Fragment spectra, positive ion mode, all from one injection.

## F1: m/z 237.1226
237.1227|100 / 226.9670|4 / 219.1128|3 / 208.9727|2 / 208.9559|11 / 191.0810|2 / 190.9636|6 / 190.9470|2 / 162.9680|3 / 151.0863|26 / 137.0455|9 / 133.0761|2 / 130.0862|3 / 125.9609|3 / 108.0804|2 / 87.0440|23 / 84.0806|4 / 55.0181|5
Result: The ion is C12H17N2O3+. Another ion of the same compound would help confirm this. Estimated probability 0.95. tR 2.7 min.
Peak formulas, by exact mass: 55.0181 C3H3O+ (loss of C9H14N2O2); 84.0806 C5H10N+ (loss of C7H7NO3); 87.0440 C4H7O2+ (loss of C8H10N2O); 108.0804 C7H10N+ (loss of C5H7NO3); 130.0862 C6H12NO2+ (loss of C6H5NO); 133.0761 C8H9N2+ (loss of C4H8O3); 151.0863 C8H11N2O+ (loss of C4H6O2); 191.0810 C10H11N2O2+ (loss of C2H6O); 219.1128 C12H15N2O2+ (loss of H2O); 237.1227 C12H17N2O3+ precursor

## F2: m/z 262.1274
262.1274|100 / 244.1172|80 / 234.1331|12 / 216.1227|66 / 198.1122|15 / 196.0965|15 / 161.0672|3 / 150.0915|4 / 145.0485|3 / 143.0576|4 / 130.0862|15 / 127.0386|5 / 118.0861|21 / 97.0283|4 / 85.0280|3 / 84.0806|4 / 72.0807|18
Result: The ion is C11H20NO6+. Class: Carboxylic acids and derivatives. Estimated probability 1.00. tR 2.7 min.
Possible structures for C11H21NO7 [M+H-H2O]+ (probability): N-(1-Deoxy-1-fructosyl)valine, CC(C)C(NCC1(O)OC(CO)C(O)C1O)C(=O)O 0.15; CC(C)C(NCC(=O)C(O)C(O)C(O)CO)C(=O)O 0.10; N-(1-deoxy-fructopyranos-1-yl)-valine betaine, CC(C)C(NCC1(O)OCC(O)C(O)C1O)C(=O)O 0.04; none of these 0.71
Peak formulas, by exact mass: 72.0807 C4H10N+ (loss of C7H10O6); 84.0806 C5H10N+ (loss of C6H10O6); 97.0283 C5H5O2+ (loss of C6H15NO4); 118.0861 C5H12NO2+ (loss of C6H8O4); 127.0386 C6H7O3+ (loss of C5H13NO3); 130.0862 C6H12NO2+ (loss of C5H8O4); 150.0915 C9H12NO+ (loss of C2H8O5); 196.0965 C10H14NO3+ (loss of CH6O3); 198.1122 C10H16NO3+ (loss of CH2O2 + H2O); 216.1227 C10H18NO4+ (loss of CH2O2); 234.1331 C10H20NO5+ (loss of CO); 244.1172 C11H18NO5+ (loss of H2O); 262.1274 C11H20NO6+ precursor

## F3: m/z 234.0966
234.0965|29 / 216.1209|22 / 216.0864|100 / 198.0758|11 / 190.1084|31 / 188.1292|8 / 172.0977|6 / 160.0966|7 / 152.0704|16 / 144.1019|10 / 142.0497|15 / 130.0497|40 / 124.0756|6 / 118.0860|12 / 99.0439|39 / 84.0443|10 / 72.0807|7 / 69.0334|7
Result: C9H16NO6+; most likely C9H15NO6 as [M+H]+. No structure assigned. Estimated probability 0.96. tR 2.7 min.
Peak formulas, by exact mass: 69.0334 C4H5O+ (loss of C5H11NO5); 72.0807 C4H10N+ (loss of C5H6O6); 84.0443 C4H6NO+ (loss of C5H10O5); 99.0439 C5H7O2+ (loss of C4H9NO4); 118.0860 C5H12NO2+ (loss of C4H4O4); 124.0756 C7H10NO+ (loss of C2H6O5); 130.0497 C5H8NO3+ (loss of C4H8O3); 142.0497 C6H8NO3+ (loss of C3H8O3); 144.1019 C7H14NO2+ (loss of C2H2O4); 152.0704 C8H10NO2+ (loss of CH6O4); 160.0966 C7H14NO3+ (loss of C2H2O3); 198.0758 C9H12NO4+ (loss of 2 H2O); 216.0864 C9H14NO5+ (loss of H2O); 234.0965 C9H16NO6+ precursor

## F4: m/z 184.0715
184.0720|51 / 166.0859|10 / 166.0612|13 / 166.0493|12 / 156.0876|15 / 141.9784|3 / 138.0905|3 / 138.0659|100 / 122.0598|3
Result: C7H10N3O3+; most likely C7H9N3O3 as [M+H]+. No structure assigned. Estimated probability 0.97. tR 2.7 min.
Peak formulas, by exact mass: 138.0659 C6H8N3O+ (loss of CH2O2); 166.0612 C7H8N3O2+ (loss of H2O); 184.0720 C7H10N3O3+ precursor

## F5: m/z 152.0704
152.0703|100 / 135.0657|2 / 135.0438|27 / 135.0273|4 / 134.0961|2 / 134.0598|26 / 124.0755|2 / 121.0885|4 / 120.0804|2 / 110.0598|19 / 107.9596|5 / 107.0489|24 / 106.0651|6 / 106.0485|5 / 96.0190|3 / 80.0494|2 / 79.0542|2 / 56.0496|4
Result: The ion is C8H10NO2+. Estimated probability 1.00. tR 2.8 min.
Peak formulas, by exact mass: 56.0496 C3H6N+ (loss of C5H4O2); 79.0542 C6H7+ (loss of C2H3NO2); 80.0494 C5H6N+ (loss of C3H4O2); 106.0651 C7H8N+ (loss of CH2O2); 107.0489 C7H7O+ (loss of CH3NO); 110.0598 C6H8NO+ (loss of C2H2O); 124.0755 C7H10NO+ (loss of CO); 134.0598 C8H8NO+ (loss of H2O); 135.0438 C8H7O2+ (loss of NH3); 152.0703 C8H10NO2+ precursor

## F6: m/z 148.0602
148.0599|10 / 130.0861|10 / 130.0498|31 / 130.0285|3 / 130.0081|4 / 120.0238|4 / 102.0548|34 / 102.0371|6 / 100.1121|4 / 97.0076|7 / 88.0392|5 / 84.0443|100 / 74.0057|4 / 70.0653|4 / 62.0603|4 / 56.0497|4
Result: The ion is C5H10NO4+. Estimated probability 1.00. tR 2.8 min.
Peak formulas, by exact mass: 56.0497 C3H6N+ (loss of C2H4O4); 62.0603 C2H8NO+ (loss of C3H2O3); 84.0443 C4H6NO+ (loss of CH2O2 + H2O); 88.0392 C3H6NO2+ (loss of C2H4O2); 102.0548 C4H8NO2+ (loss of CH2O2); 130.0498 C5H8NO3+ (loss of H2O); 148.0599 C5H10NO4+ precursor

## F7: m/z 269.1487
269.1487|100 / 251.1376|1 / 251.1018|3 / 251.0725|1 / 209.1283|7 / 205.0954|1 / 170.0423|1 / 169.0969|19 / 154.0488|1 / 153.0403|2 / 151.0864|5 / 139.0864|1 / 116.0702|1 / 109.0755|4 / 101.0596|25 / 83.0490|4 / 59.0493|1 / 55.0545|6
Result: C13H21N2O4+ fits the precursor and fragments; [M+H]+ of C13H20N2O4. Structure not assigned. tR 2.9 min.
Peak formulas, by exact mass: 55.0545 C4H7+; 59.0493 C3H7O+; 83.0490 C5H7O+ (loss of C8H14N2O3); 101.0596 C5H9O2+ (loss of C8H12N2O2); 109.0755 C6H9N2+ (loss of C7H12O4); 151.0864 C8H11N2O+ (loss of C5H10O3); 154.0488 C7H8NO3+ (loss of C6H13NO); 169.0969 C8H13N2O2+ (loss of C5H8O2); 209.1283 C11H17N2O2+ (loss of C2H4O2); 269.1487 C13H21N2O4+ precursor

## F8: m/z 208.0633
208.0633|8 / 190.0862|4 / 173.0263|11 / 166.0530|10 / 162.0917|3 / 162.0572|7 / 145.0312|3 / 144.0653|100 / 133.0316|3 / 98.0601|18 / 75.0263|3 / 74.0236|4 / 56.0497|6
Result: C7H14NO4S+; most likely C7H13NO4S as [M+H]+. No structure assigned. Class: Carboxylic acids and derivatives. Estimated probability 0.97. tR 2.9 min.
Possible structures for C7H13NO4S [M+H]+ (probability): N-Acetylmethionine sulfoxide, CC(=O)NC(CCS(C)=O)C(=O)O 0.23; none of these 0.77
Peak formulas, by exact mass: 56.0497 C3H6N+ (loss of C4H8O4S); 74.0236 C2H4NO2+ (loss of C5H10O2S); 98.0601 C5H8NO+ (loss of C2H6O3S); 144.0653 C6H10NO3+ (loss of CH4OS); 162.0572 C6H12NO2S+ (loss of CH2O2); 166.0530 C5H12NO3S+ (loss of C2H2O); 173.0263 C7H9O3S+ (loss of H2O + NH3); 208.0633 C7H14NO4S+ precursor

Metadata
Source: Homo sapiens
Material: stool
Method: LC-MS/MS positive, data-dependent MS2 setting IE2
Treatment: vegan diet
Extract: wet
Data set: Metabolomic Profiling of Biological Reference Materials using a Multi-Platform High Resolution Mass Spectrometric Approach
Keywords: Metabolomics, Biofluid
Accession: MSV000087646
